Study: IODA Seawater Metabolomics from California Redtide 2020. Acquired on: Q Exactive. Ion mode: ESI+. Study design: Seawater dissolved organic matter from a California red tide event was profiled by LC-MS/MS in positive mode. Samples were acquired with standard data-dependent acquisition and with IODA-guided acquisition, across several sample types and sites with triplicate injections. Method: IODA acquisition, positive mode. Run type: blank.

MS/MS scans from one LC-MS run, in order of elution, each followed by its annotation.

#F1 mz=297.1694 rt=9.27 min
tall (> 30 %): 123.081 223.096 [C12H15O4+] 241.107 [C12H17O5+] 109.101 [C8H13+] 95.086 [C7H11+] 279.232 121.101 163.112 [C11H15O+] 195.102 [C11H15O3+] 125.096 [C8H13O+] 81.071 [C6H9+] 107.086 [C8H11+] 279.159 [C16H23O4+]. medium (10–30 %): 95.050 [C6H7O+] 239.164 [C14H23O3+] 153.091 [C9H13O2+] 97.065 [C6H9O+] 232.928.
ID: The ion is C16H25O5+.

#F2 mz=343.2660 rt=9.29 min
tall (> 30 %): 95.016 [C2H7O2S+] 325.256 [C20H37OS+]. medium (10–30 %): 95.086 [C7H11+] 81.070 [C6H9+] 77.006 [C2H5OS+] 109.102 [C8H13+] 159.117 [C12H15+] 343.266 [C20H39O2S+ (precursor)]. short (≤ 10 %): 83.086 [C6H11+] 97.102 [C7H13+] 123.117 [C9H15+] 266.147 121.101 252.095 117.037 [C5H9OS+] 287.204 [C16H31O2S+] 123.080 308.159.
ID: Ion formula probably C20H39O2S+.

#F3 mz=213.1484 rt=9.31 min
tall (> 30 %): 139.075 [C8H11O2+] 195.138 [C12H19O2+]. medium (10–30 %): 127.076 [C7H11O2+] 111.081 [C7H11O+] 109.102 [C8H13+] 167.143 [C11H19O+] 95.086 [C7H11+] 149.133 [C11H17+] 213.147 [C12H21O3+ (precursor)] 107.086 [C8H11+] 121.101 93.070 [C7H9+] 97.065 [C6H9O+] 135.117 [C10H15+] 125.096 [C8H13O+] 157.086 [C8H13O3+] 81.070 [C6H9+]. short (≤ 10 %): 83.086 [C6H11+].
ID: Likely formula C12H20O3 ([M+H]+, ion C12H21O3+).

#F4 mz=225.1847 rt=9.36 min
tall (> 30 %): 149.133 [C11H17+] 109.101 [C8H13+]. medium (10–30 %): 107.086 [C8H11+] 119.086 [C9H11+] 95.086 [C7H11+] 85.065 [C5H9O+] 189.164 [C14H21+] 121.101 123.117 [C9H15+]. short (≤ 10 %): 133.101 81.070 [C6H9+] 83.086 [C6H11+] 93.070 [C7H9+] 147.117 [C11H15+] 225.182 207.174 109.065 165.091.
ID: Likely formula C14H24O2 ([M+H]+, ion C14H25O2+).

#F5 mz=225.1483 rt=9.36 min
tall (> 30 %): 149.132 [C11H17+] 225.148 [C13H21O3+ (precursor)] 109.101 [C8H13+]. medium (10–30 %): 107.086 [C8H11+] 119.086 [C9H11+] 95.086 [C7H11+] 189.164 85.065 [C5H9O+] 121.101. short (≤ 10 %): 123.117 [C9H15+] 133.101 93.070 [C7H9+] 81.070 [C6H9+] 83.086 [C6H11+] 207.174 147.117 [C11H15+] 123.081 165.091 [C10H13O2+].
ID: The ion is C13H21O3+.

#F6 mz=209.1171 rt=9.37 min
tall (> 30 %): 209.119 [C12H17O3+ (precursor)] 153.127 [C10H17O+] 135.117 [C10H15+] 95.086 [C7H11+] 84.960 125.096 [C8H13O+] 121.101 107.086 [C8H11+] 149.096 [C10H13O+] 109.102 [C8H13+] 163.112 [C11H15O+]. medium (10–30 %): 83.086 [C6H11+] 191.107 [C12H15O2+] 153.055 [C8H9O3+] 111.044 [C6H7O2+] 93.070 [C7H9+] 181.122 [C11H17O2+] 97.065 [C6H9O+].
ID: The ion is C12H17O3+.

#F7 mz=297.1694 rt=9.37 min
tall (> 30 %): 251.164 [C15H23O3+] 279.159 [C16H23O4+] 195.102 [C11H15O3+] 123.081 127.076 [C7H11O2+] 153.091 [C9H13O2+]. medium (10–30 %): 109.102 [C8H13+] 279.230 223.097 [C12H15O4+] 95.086 [C7H11+] 121.101 135.117 [C10H15+] 107.086 [C8H11+] 139.039 [C7H7O3+] 125.096 [C8H13O+] 95.050 [C6H7O+] 81.071 [C6H9+] 163.112 [C11H15O+].
ID: Likely formula C16H24O5 ([M+H]+, ion C16H25O5+).

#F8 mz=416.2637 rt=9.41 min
tall (> 30 %): 153.091 [C9H13O2+] 211.133 [C12H19O3+] 97.065 [C6H9O+] 111.081 [C7H11O+] 123.081 151.112 [C10H15O+] 109.102 [C8H13+]. medium (10–30 %): 95.086 [C7H11+] 151.075 [C9H11O2+] 155.106 [C9H15O2+] 193.122 [C12H17O2+] 107.086 [C8H11+] 109.065 [C7H9O+] 99.045 [C5H7O2+] 137.096 133.101 99.081 [C6H11O+] 93.070 [C7H9+].
ID: Likely formula C21H34O7 ([M+NH4]+, ion C21H38NO7+).

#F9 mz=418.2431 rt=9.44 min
tall (> 30 %): 99.081 [C6H11O+] 97.065 [C6H9O+] 101.060 [C5H9O2+] 99.045 [C5H7O2+]. medium (10–30 %): 201.112 [C10H17O4+] 115.076 [C6H11O2+] 113.060 [C6H9O2+] 95.086 [C7H11+] 111.081 [C7H11O+] 109.102 [C8H13+] 153.091 [C9H13O2+] 123.081 111.044 [C6H7O2+] 129.055 [C6H9O3+] 155.107 [C9H15O2+]. short (≤ 10 %): 93.070 [C7H9+] 143.070 [C7H11O3+] 401.217 [C20H33O8+].
ID: Likely formula C20H32O8 ([M+NH4]+, ion C20H36NO8+).

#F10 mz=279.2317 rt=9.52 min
tall (> 30 %): 109.101 [C8H13+] 95.086 [C7H11+] 123.081 121.101 163.112 [C11H15O+] 219.138 261.149 279.234 [C18H31O2+ (precursor)] 219.057 81.070 [C6H9+] 107.086 [C8H11+] 95.050 [C6H7O+] 203.143 262.082 123.117 [C9H15+]. medium (10–30 %): 161.132 [C12H17+] 221.154 [C14H21O2+] 125.096 [C8H13O+].
ID: The ion is C18H31O2+.

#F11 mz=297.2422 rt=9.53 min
tall (> 30 %): 279.232 [C18H31O2+] 109.101 [C8H13+] 95.086 [C7H11+] 123.081 81.070 [C6H9+] 107.086 [C8H11+] 121.101 135.117 [C10H15+] 95.050 [C6H7O+] 223.097 111.081 [C7H11O+] 93.070 [C7H9+] 125.096 [C8H13O+] 123.117 [C9H15+] 83.086 [C6H11+] 97.065 [C6H9O+]. medium (10–30 %): 279.160 113.060 [C6H9O2+].
ID: The ion is C18H33O3+.

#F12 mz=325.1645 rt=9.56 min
tall (> 30 %): 127.076 [C7H11O2+] 95.016 83.086 [C6H11+] 265.144 [C15H21O4+] 307.154 [C17H23O5+] 153.091 [C9H13O2+] 109.102 [C8H13+] 81.070 [C6H9+] 95.086 [C7H11+]. medium (10–30 %): 85.065 [C5H9O+] 251.091 [C13H15O5+] 123.081 107.086 [C8H11+] 237.112 [C13H17O4+] 121.102 209.081 [C11H13O4+] 109.065 [C7H9O+] 223.097 [C12H15O4+].
ID: The ion is C17H25O6+.

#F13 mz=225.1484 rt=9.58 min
tall (> 30 %): 149.133 [C11H17+] 225.148 [C13H21O3+ (precursor)] 109.102 [C8H13+] 95.086 [C7H11+]. medium (10–30 %): 107.086 [C8H11+] 121.101 123.117 [C9H15+] 81.071 [C6H9+] 119.086 [C9H11+] 83.086 [C6H11+] 189.164 85.065 [C5H9O+] 165.091 [C10H13O2+] 123.081 133.101 111.081 [C7H11O+] 169.086 [C9H13O3+] 137.133 [C10H17+].
ID: The ion is C13H21O3+.

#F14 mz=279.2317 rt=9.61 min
tall (> 30 %): 279.231 [C18H31O2+ (precursor)] 95.086 [C7H11+] 109.102 [C8H13+] 81.070 [C6H9+] 121.101 262.081 149.096 [C10H13O+] 123.081 95.050 [C6H7O+] 163.112 [C11H15O+] 219.057 93.070 [C7H9+] 107.086 [C8H11+] 177.091 261.220 135.117 [C10H15+]. medium (10–30 %): 119.086 [C9H11+] 123.117 [C9H15+].
ID: The ion is C18H31O2+.

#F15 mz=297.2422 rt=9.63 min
tall (> 30 %): 279.232 [C18H31O2+] 95.086 [C7H11+] 81.070 [C6H9+] 109.101 [C8H13+] 261.221 [C18H29O+]. medium (10–30 %): 121.101 135.117 [C10H15+] 107.086 [C8H11+] 93.070 [C7H9+] 123.117 [C9H15+] 83.086 [C6H11+] 161.133 [C12H17+] 85.065 [C5H9O+] 149.132 [C11H17+] 297.242 [C18H33O3+ (precursor)] 79.055 [C6H7+] 243.211 [C18H27+] 97.065 [C6H9O+].
ID: The ion is C18H33O3+.

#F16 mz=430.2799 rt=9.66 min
tall (> 30 %): 99.081 [C6H11O+] 101.060 [C5H9O2+]. medium (10–30 %): 97.065 [C6H9O+] 123.081 95.086 [C7H11+] 109.102 [C8H13+] 111.081 [C7H11O+] 153.091 [C9H13O2+] 139.076 [C8H11O2+] 109.065 [C7H9O+] 155.107 [C9H15O2+] 121.101. short (≤ 10 %): 137.096 107.086 [C8H11+] 99.045 [C5H7O2+] 113.060 [C6H9O2+] 270.280 [C17H36NO+] 195.137.
ID: Likely formula C22H36O7 ([M+NH4]+, ion C22H40NO7+).

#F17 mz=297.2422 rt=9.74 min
tall (> 30 %): 279.232 [C18H31O2+] 95.086 [C7H11+] 81.070 [C6H9+] 109.101 [C8H13+]. medium (10–30 %): 261.221 135.117 [C10H15+] 121.101 107.086 [C8H11+] 95.050 [C6H7O+] 93.070 [C7H9+] 133.101 113.096 [C7H13O+] 85.102 [C6H13+] 83.086 [C6H11+] 149.132 [C11H17+] 123.117 [C9H15+] 97.102 [C7H13+] 123.081.
ID: The ion is C18H33O3+.

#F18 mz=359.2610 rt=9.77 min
tall (> 30 %): 95.016 [C2H7O2S+] 341.251 [C20H37O2S+] 323.240 [C20H35OS+] 95.086 [C7H11+] 81.070 [C6H9+] 150.099 149.096 [C10H13O+] 109.101 [C8H13+]. medium (10–30 %): 77.006 [C2H5OS+] 121.101 93.070 [C7H9+] 135.117 [C10H15+] 107.086 [C8H11+] 79.055 [C6H7+] 97.065 [C6H9O+] 255.178 [C15H27OS+] 123.117 [C9H15+] 121.065 [C8H9O+].
ID: Level 4: C20H39O3S+.

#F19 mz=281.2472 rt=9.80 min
tall (> 30 %): 95.086 [C7H11+] 109.101 [C8H13+] 81.071 [C6H9+] 179.107 207.102 165.091 263.165 121.101 107.086 [C8H11+] 119.086 [C9H11+] 123.117 [C9H15+] 83.086 [C6H11+] 225.112 133.101 281.244 135.117 [C10H15+] 123.081 93.070 [C7H9+].
ID: The ion is C18H33O2+. Class: Fatty Acyls.

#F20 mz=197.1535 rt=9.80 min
tall (> 30 %): 141.091 [C8H13O2+] 197.154 [C12H21O2+ (precursor)]. medium (10–30 %): 95.086 [C7H11+] 123.081 109.101 [C8H13+]. short (≤ 10 %): 137.096 83.050 [C5H7O+] 139.075 [C8H11O2+] 97.065 [C6H9O+] 127.075 [C7H11O2+] 113.060 81.070 111.081 121.101 179.106 99.081 83.086 119.086.
ID: The ion is C12H21O2+.

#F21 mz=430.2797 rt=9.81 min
tall (> 30 %): 99.081 [C6H11O+] 97.065 [C6H9O+] 99.045 [C5H7O2+] 123.081 95.086 [C7H11+] 109.101 [C8H13+] 101.060 [C5H9O2+] 111.081 [C7H11O+] 121.101. medium (10–30 %): 113.060 [C6H9O2+] 137.096 107.086 [C8H11+] 155.107 [C9H15O2+] 153.091 [C9H13O2+] 123.117 [C9H15+] 81.070 [C6H9+] 109.065 [C7H9O+] 207.137.
ID: Likely formula C22H36O7 ([M+NH4]+, ion C22H40NO7+).

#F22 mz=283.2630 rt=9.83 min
tall (> 30 %): 95.086 [C7H11+] 109.101 [C8H13+] 135.117 [C10H15+] 81.070 [C6H9+] 121.101 149.132 [C11H17+] 123.117 [C9H15+] 107.086 [C8H11+] 265.122 83.086 [C6H11+] 265.216 175.148 93.070 [C7H9+]. medium (10–30 %): 97.102 [C7H13+] 283.262 [C18H35O2+ (precursor)] 85.065 [C5H9O+] 119.086 [C9H11+] 247.242 [C18H31+].
ID: C18H34O2, [M+H]+: FA 18:1 or an isomer (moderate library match).

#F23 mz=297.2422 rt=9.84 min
tall (> 30 %): 279.232 [C18H31O2+] 95.086 [C7H11+] 109.102 [C8H13+] 81.070 [C6H9+] 95.050 [C6H7O+] 283.030 135.117 [C10H15+]. medium (10–30 %): 121.101 163.112 [C11H15O+] 107.086 [C8H11+] 261.221 [C18H29O+] 93.070 [C7H9+] 83.086 [C6H11+] 123.117 [C9H15+] 221.190 [C15H25O+] 149.132 [C11H17+] 121.065 [C8H9O+] 133.101.
ID: The ion is C18H33O3+.

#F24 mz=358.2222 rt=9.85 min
tall (> 30 %): 149.096 [C10H13O+] 281.175 [C16H25O4+] 165.091 [C10H13O2+] 225.112 [C12H17O4+] 207.102. medium (10–30 %): 121.065 [C8H9O+] 253.107 97.065 [C6H9O+] 95.086 [C7H11+] 109.101 [C8H13+] 139.075 [C8H11O2+] 111.081 [C7H11O+] 179.107 [C11H15O2+] 295.191 [C17H27O4+] 155.106 [C9H15O2+] 255.122 127.076 [C7H11O2+] 81.070 [C6H9+].
ID: Likely formula C18H28O6 ([M+NH4]+, ion C18H32NO6+).

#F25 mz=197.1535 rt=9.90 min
tall (> 30 %): 141.091 [C8H13O2+] 197.154 [C12H21O2+ (precursor)] 123.081 95.086 [C7H11+] 109.101 [C8H13+]. medium (10–30 %): 137.096 179.070 139.076 [C8H11O2+] 97.065 [C6H9O+] 121.101 81.070 [C6H9+] 109.065 [C7H9O+]. short (≤ 10 %): 113.060 [C6H9O2+] 111.081 [C7H11O+] 107.086 [C8H11+] 151.148 [C11H19+] 179.106 105.034.
ID: The ion is C12H21O2+.

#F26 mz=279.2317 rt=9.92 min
tall (> 30 %): 123.081 279.231 [C18H31O2+ (precursor)] 95.050 [C6H7O+] 262.081 203.107 261.148 95.086 [C7H11+] 121.101 201.037 109.101 [C8H13+] 81.070 [C6H9+] 219.057 107.086 [C8H11+] 221.190 [C15H25O+]. medium (10–30 %): 135.117 [C10H15+] 109.065 [C7H9O+] 261.221 93.070 [C7H9+].
ID: The ion is C18H31O2+.

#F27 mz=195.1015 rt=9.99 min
tall (> 30 %): 195.102 [C11H15O3+ (precursor)] 167.070 [C9H11O3+] 95.050 [C6H7O+] 137.096 107.086 [C8H11+] 111.081 [C7H11O+] 177.091 [C11H13O2+] 153.091 [C9H13O2+] 135.081 93.070 [C7H9+] 121.065 [C8H9O+] 121.101. medium (10–30 %): 95.086 [C7H11+] 139.075 [C8H11O2+] 109.101 [C8H13+] 83.086 [C6H11+] 135.117 149.096 [C10H13O+].
ID: The ion is C11H15O3+.

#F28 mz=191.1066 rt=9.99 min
tall (> 30 %): 191.106 [C12H15O2+ (precursor)]. medium (10–30 %): 149.096 [C10H13O+] 121.101 135.117 [C10H15+] 107.086 [C8H11+] 145.101 [C11H13+] 93.070 [C7H9+] 163.111 [C11H15O+] 108.904 173.133 131.086 [C10H11+] 149.931 173.096 [C12H13O+]. short (≤ 10 %): 109.101 [C8H13+] 95.086 [C7H11+] 135.080 105.070 [C8H9+] 149.133.
ID: The ion is C12H15O2+.

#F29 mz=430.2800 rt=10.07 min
tall (> 30 %): 185.081 [C9H13O4+] 181.122 [C11H17O2+] 121.101. medium (10–30 %): 169.086 [C9H13O3+] 109.102 [C8H13+] 95.086 [C7H11+] 123.081 98.985 97.065 [C6H9O+] 111.081 [C7H11O+] 155.107 [C9H15O2+] 241.143 99.081 [C6H11O+] 139.076 [C8H11O2+] 167.070 [C9H11O3+] 125.096 [C8H13O+] 223.132 81.070 [C6H9+].
ID: Likely formula C22H36O7 ([M+NH4]+, ion C22H40NO7+).
